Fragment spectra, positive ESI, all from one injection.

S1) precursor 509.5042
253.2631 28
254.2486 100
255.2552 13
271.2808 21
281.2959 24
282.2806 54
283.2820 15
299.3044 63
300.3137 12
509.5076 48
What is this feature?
Likely formula C32H64N2O2 ([M+H]+, ion C32H65N2O2+). Class: Fatty Acyls. (p = 0.92). Elutes at 558 s.
Candidates for C32H64N2O2 [M+H]+, with the chance of each: N-[2-(tetradecanoylamino)ethyl]hexadecanamide, CCCCCCCCCCCCCCCC(=O)NCCNC(=O)CCCCCCCCCCCCC (50%); not listed (50%)
Peak assignments: 253.2631 = C16H33N2+; 254.2486 = C16H32NO+; 281.2959 = C18H37N2+; 282.2806 = C18H36NO+; 299.3044 = C18H39N2O+; 509.5076 = C32H65N2O2+ precursor

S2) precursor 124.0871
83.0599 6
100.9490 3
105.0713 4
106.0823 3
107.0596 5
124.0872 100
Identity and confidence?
Ion formula C6H10N3+; adduct and structure open. (p = 1.00). Elutes at 568 s.
Peak assignments: 83.0599 = C4H7N2+ loss of C2H3N; 107.0596 = C6H7N2+ loss of NH3; 124.0872 = C6H10N3+ precursor

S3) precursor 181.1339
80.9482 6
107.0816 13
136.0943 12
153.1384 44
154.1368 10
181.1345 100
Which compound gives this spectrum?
Likely formula C10H16N2O ([M+H]+, ion C10H17N2O+). (p = 0.91). Elutes at 569 s.
Candidates for C10H16N2O [M+H]+, with the chance of each: 2-(3-ethylcyclopentyl)-1,4-dihydroimidazol-5-one, CCC1CCC(C2=NCC(=O)N2)C1 (7%); 2-(3,4-dihydro-2H-pyrrol-4-yl)piperidine-1-carbaldehyde, O=CN1CCCCC1C1C=NCC1 (3%); not listed (90%)
Peak assignments: 153.1384 = C9H17N2+ loss of CO; 181.1345 = C10H17N2O+ precursor

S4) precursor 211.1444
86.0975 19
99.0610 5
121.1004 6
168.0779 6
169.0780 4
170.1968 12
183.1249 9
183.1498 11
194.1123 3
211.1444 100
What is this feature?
Likely formula C11H18N2O2 ([M+H]+, ion C11H19N2O2+). Class: Carboxylic acids and derivatives. (p = 0.95). Elutes at 578 s.
Candidates for C11H18N2O2 [M+H]+, with the chance of each: Cyclo(proline-leucine), CC(C)CC1NC(=O)C2CCCN2C1=O (25%); not listed (75%)
Peak assignments: 86.0975 = C5H12N+; 121.1004 = C9H13+ loss of C2H6N2O2; 183.1498 = C10H19N2O+ loss of CO; 211.1444 = C11H19N2O2+ precursor

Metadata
Source given for the study: Homo sapiens
Instrument: maXis
Strain: Parabacteroides merdae CL09T00C40
Material: culture supernatant
Extract: SPE, 100% methanol elution
Medium: reinforced clostridial medium
Setting: anaerobic
Method: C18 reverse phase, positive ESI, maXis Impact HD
Dataset: HMP cultures full set
Accession: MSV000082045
